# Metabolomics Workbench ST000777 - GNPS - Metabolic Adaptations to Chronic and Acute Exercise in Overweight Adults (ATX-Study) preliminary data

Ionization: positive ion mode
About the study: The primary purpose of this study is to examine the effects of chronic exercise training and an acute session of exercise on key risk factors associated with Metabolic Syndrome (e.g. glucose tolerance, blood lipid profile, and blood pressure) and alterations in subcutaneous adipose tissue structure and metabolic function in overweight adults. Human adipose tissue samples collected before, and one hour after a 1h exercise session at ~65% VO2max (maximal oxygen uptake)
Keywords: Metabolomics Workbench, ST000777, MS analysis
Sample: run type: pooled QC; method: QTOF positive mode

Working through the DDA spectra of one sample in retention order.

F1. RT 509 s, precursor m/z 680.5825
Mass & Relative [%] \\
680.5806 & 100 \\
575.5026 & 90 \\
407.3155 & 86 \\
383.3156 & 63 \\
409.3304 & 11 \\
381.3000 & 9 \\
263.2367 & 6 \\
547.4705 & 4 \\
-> C41H78NO6+; most likely C41H74O6 as [M+NH4]+. No structure assigned. Class: Glycerolipids. Confidence 1.00.
Peaks:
- 680.5806: C41H78NO6+ precursor
- 575.5026: C37H67O4+
- 547.4705: C35H63O4+
- 409.3304: C25H45O4+
- 407.3155: C25H43O4+
- 383.3156: C23H43O4+
- 381.3000: C23H41O4+
- 263.2367: C18H31O+

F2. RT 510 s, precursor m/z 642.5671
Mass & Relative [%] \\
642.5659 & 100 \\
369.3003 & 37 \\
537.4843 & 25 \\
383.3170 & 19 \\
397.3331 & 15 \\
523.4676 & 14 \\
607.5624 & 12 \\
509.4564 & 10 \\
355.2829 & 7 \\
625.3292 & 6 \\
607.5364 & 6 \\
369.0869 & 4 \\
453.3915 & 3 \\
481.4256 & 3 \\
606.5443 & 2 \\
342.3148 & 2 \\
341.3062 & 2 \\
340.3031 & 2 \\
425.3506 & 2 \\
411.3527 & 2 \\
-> Lipid: TG 35:0 (C38H72O6, [M+NH4]+).
Peaks:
- 642.5659: C38H76NO6+ precursor
- 606.5443: C38H72NO4+
- 509.4564: C32H61O4+
- 481.4256: C30H57O4+
- 453.3915: C28H53O4+
- 397.3331: C24H45O4+
- 383.3170: C23H43O4+
- 369.3003: C22H41O4+
- 355.2829: C21H39O4+
- 342.3148: C24H40N+
- 341.3062: C21H41O3+

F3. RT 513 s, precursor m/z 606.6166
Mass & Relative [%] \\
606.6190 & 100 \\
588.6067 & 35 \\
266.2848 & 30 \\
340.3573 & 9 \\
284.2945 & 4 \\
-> The ion is C40H80NO2+. Confidence 1.00.
Peaks:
- 606.6190: C40H80NO2+ precursor
- 588.6067: C40H78NO+
- 340.3573: C22H46NO+
- 284.2945: C18H38NO+
- 266.2848: C18H36N+

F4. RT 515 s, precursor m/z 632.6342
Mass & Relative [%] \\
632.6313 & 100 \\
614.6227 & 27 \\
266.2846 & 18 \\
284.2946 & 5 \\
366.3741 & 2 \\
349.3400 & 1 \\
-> The ion is C42H82NO2+. Confidence 1.00.
Peaks:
- 632.6313: C42H82NO2+ precursor
- 614.6227: C42H80NO+
- 366.3741: C24H48NO+
- 284.2946: C18H38NO+
- 266.2846: C18H36N+

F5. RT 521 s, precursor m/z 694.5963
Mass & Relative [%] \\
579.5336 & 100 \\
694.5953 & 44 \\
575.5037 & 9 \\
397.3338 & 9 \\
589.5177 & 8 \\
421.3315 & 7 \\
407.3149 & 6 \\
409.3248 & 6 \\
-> C42H80NO6+; most likely C42H76O6 as [M+NH4]+. No structure assigned. Confidence 0.90.
Peaks:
- 694.5953: C42H80NO6+ precursor
- 589.5177: C38H69O4+
- 579.5336: C37H71O4+
- 575.5037: C37H67O4+
- 421.3315: C26H45O4+
- 407.3149: C25H43O4+
- 397.3338: C24H45O4+

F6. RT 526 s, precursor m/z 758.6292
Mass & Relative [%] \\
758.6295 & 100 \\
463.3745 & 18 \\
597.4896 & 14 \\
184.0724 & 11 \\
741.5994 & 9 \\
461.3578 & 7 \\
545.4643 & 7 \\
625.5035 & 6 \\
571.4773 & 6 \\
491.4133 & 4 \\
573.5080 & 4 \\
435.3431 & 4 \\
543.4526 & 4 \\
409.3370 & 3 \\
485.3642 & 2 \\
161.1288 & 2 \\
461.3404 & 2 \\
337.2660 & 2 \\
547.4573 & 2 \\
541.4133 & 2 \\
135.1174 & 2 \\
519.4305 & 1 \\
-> Precursor ion composition C47H84NO6+; no structure assigned.
Peaks:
- 758.6295: C47H84NO6+ precursor
- 741.5994: C47H81O6+
- 625.5035: C40H67NO4+•
- 597.4896: C39H65O4+
- 573.5080: C34H69O6+
- 491.4133: C31H55O4+
- 485.3642: C31H49O4+
- 409.3370: C28H43NO+•
- 184.0724: C9H12O4+•
- 135.1174: C10H15+

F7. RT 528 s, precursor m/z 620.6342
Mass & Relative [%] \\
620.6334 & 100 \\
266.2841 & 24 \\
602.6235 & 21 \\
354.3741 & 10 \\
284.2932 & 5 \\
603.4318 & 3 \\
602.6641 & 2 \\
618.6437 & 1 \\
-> The ion is C41H82NO2+. Class: Sphingolipids. Confidence 1.00.
Peaks:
- 620.6334: C41H82NO2+ precursor
- 602.6235: C41H80NO+
- 354.3741: C23H48NO+
- 284.2932: C18H38NO+
- 266.2841: C18H36N+

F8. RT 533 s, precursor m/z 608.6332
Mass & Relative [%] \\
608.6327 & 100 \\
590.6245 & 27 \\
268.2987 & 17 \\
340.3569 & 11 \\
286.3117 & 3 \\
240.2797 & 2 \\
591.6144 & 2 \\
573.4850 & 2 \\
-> C40H82NO2+; most likely C40H81NO2 as [M+H]+. No structure assigned. Confidence 1.00.
Peaks:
- 608.6327: C40H82NO2+ precursor
- 590.6245: C40H80NO+
- 340.3569: C22H46NO+
- 286.3117: C18H40NO+
- 268.2987: C18H38N+
Candidates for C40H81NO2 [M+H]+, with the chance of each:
- N-[(2S,3R)-3-hydroxyoctadecan-2-yl]docosanamide, CCCCCCCCCCCCCCCCCCCCCC(=O)NC(C)C(O)CCCCCCCCCCCCCCC 0.30
- CCCCCCCCCCCCCCCCCCCCCC(=O)NC(CO)CCCCCCCCCCCCCCCC (in silico) 0.05
- not listed 0.65

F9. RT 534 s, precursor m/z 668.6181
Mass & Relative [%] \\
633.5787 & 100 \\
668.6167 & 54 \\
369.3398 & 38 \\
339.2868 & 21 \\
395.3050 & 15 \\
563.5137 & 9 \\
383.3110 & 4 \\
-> Level 3: DG 18:1_20:0 | C41H78O5 | [M+NH4]+. Chain lengths come from the fragments; sn-positions and double-bond positions are open.
Peaks:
- 668.6167: C41H82NO5+ precursor
- 633.5787: C41H77O4+

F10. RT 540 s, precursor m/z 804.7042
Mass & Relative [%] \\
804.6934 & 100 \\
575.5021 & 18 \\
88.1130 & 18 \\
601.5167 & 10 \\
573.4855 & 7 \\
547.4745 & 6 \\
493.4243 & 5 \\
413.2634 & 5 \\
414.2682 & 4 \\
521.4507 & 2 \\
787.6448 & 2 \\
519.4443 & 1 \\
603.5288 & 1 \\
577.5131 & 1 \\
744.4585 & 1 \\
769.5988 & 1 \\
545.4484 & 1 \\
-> The ion is C50H94NO6+. Confidence 0.98.
Peaks:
- 601.5167: C39H69O4+
- 575.5021: C37H67O4+
- 573.4855: C37H65O4+
- 547.4745: C35H63O4+
- 519.4443: C33H59O4+
- 493.4243: C31H57O4+

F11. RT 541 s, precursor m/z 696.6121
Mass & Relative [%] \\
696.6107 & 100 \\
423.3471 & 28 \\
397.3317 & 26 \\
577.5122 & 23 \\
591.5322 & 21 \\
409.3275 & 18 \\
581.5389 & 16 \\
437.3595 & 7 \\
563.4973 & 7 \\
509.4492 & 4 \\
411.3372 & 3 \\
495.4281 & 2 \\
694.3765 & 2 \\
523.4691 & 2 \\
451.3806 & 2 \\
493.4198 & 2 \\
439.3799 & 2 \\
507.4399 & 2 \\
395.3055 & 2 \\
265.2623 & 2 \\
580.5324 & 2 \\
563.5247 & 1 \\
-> The ion is C42H82NO6+. Confidence 0.93.
Peaks:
- 696.6107: C42H82NO6+ precursor
- 591.5322: C38H71O4+
- 580.5324: C36H70NO4+
- 523.4691: C33H63O4+
- 507.4399: C32H59O4+
- 451.3806: C28H51O4+
- 439.3799: C27H51O4+
- 423.3471: C26H47O4+
- 397.3317: C24H45O4+

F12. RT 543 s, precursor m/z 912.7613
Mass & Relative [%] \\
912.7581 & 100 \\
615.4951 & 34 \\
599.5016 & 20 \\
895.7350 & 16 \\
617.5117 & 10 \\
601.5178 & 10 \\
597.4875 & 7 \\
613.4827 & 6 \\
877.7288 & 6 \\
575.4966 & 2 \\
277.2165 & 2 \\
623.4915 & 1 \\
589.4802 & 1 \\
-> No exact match. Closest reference: TG 53:5 ([M+NH4]+ 884.7702), shifted by +27.9949 (+CO). Formula C57H98O7, [M+NH4]+. The formula is firmer than the structure.
Peaks:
- 912.7581: C57H102NO7+ precursor
- 895.7350: C57H99O7+
- 617.5117: C39H69O5+
- 615.4951: C39H67O5+
- 613.4827: C39H65O5+
- 601.5178: C39H69O4+
- 599.5016: C39H67O4+
- 589.4802: C37H65O5+

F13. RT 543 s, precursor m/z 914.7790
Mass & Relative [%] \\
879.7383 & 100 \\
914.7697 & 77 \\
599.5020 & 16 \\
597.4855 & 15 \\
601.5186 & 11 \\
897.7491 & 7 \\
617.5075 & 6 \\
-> Level 4: C57H104NO7+.
Peaks:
- 897.7491: C57H101O7+
- 601.5186: C39H69O4+
- 599.5020: C39H67O4+
- 597.4855: C39H65O4+

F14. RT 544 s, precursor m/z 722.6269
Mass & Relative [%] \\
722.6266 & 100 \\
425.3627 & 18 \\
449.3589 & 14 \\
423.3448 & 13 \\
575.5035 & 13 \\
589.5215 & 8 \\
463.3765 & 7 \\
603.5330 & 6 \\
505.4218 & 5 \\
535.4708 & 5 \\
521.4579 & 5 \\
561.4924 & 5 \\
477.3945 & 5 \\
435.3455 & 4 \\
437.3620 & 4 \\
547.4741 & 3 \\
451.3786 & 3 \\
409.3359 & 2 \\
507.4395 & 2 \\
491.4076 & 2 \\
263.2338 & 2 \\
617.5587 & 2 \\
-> triacylglycerol; TG 41:2; C44H80O6; [M+NH4]+.
Peaks:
- 722.6266: C44H84NO6+ precursor
- 603.5330: C39H71O4+
- 589.5215: C38H69O4+
- 575.5035: C37H67O4+
- 561.4924: C36H65O4+
- 547.4741: C35H63O4+
- 535.4708: C34H63O4+
- 521.4579: C33H61O4+
- 507.4395: C32H59O4+
- 491.4076: C31H55O4+
- 477.3945: C30H53O4+
- 463.3765: C29H51O4+
- 451.3786: C28H51O4+
- 437.3620: C27H49O4+
- 435.3455: C27H47O4+
- 425.3627: C26H49O4+
- 423.3448: C26H47O4+

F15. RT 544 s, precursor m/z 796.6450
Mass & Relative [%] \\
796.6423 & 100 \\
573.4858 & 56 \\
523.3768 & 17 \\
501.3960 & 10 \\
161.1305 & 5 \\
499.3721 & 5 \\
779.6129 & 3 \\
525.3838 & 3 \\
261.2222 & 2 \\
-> Tentative composition C50H86NO6+.
Peaks:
- 796.6423: C50H86NO6+ precursor
- 573.4858: C37H65O4+
- 523.3768: C34H51O4+
- 501.3960: C32H53O4+
- 261.2222: C18H29O+

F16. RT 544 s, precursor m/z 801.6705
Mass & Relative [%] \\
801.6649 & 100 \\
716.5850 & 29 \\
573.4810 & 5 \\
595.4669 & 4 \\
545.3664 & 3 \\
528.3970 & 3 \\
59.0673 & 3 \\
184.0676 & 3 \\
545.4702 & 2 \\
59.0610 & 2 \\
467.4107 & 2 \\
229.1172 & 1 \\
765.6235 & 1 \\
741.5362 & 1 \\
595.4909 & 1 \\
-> The ion is C49H89N2O6+. Another ion of the same compound would help confirm this. Confidence 0.94.
Peaks:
- 801.6649: C49H89N2O6+ precursor
- 716.5850: C44H78NO6+
- 595.4909: C36H67O6+
- 595.4669: C34H63N2O6+
- 573.4810: C32H65N2O6+
- 545.4702: C34H61N2O3+
- 467.4107: C29H55O4+
- 229.1172: C10H17N2O4+
- 59.0610: C2H7N2+

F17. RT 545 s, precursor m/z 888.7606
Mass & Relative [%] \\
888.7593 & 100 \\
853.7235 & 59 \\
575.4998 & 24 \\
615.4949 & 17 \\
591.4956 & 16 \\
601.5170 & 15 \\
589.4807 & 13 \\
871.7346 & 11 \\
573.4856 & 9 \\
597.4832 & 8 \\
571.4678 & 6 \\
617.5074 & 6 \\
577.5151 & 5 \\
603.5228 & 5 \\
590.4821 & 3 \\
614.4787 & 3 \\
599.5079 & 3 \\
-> C55H102NO7+; most likely C55H98O7 as [M+NH4]+. No structure assigned. Confidence 0.96.
Peaks:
- 888.7593: C55H102NO7+ precursor
- 871.7346: C55H99O7+
- 853.7235: C55H97O6+
- 615.4949: C39H67O5+
- 601.5170: C39H69O4+
- 599.5079: C39H67O4+
- 591.4956: C37H67O5+
- 589.4807: C37H65O5+
- 573.4856: C37H65O4+

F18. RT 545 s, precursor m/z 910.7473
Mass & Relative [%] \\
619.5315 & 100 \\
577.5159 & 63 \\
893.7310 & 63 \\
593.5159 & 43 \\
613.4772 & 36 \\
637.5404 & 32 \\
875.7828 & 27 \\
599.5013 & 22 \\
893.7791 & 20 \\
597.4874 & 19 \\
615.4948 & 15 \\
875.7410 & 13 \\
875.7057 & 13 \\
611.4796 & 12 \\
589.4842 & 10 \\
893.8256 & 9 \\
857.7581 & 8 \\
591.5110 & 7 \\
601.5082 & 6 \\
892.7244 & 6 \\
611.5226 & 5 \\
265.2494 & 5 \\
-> The ion is C55H101NNaO7+. Another ion of the same compound would help confirm this. Confidence 0.97.
Peaks:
- 857.7581: C55H101O6+
- 613.4772: C37H66NaO5+
- 611.4796: C35H65NO7+•
- 591.5110: C39H68NaO2+
- 265.2494: C16H34NaO+

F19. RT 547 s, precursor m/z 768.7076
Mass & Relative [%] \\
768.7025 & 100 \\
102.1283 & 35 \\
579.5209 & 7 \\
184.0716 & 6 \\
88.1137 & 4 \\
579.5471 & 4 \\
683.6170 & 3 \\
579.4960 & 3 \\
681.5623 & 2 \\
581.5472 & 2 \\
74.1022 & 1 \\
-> The ion is C47H94NO6+. Confidence 0.97.
Peaks:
- 768.7025: C47H94NO6+ precursor
- 683.6170: C42H83O6+
- 581.5472: C37H73O4+

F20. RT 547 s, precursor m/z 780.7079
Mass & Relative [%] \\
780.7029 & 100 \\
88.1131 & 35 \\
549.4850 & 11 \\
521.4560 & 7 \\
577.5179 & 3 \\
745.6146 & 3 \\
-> The ion is C48H94NO6+. Confidence 0.97.
Peaks:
- 780.7029: C48H94NO6+ precursor
- 577.5179: C37H69O4+
- 549.4850: C35H65O4+
- 521.4560: C33H61O4+
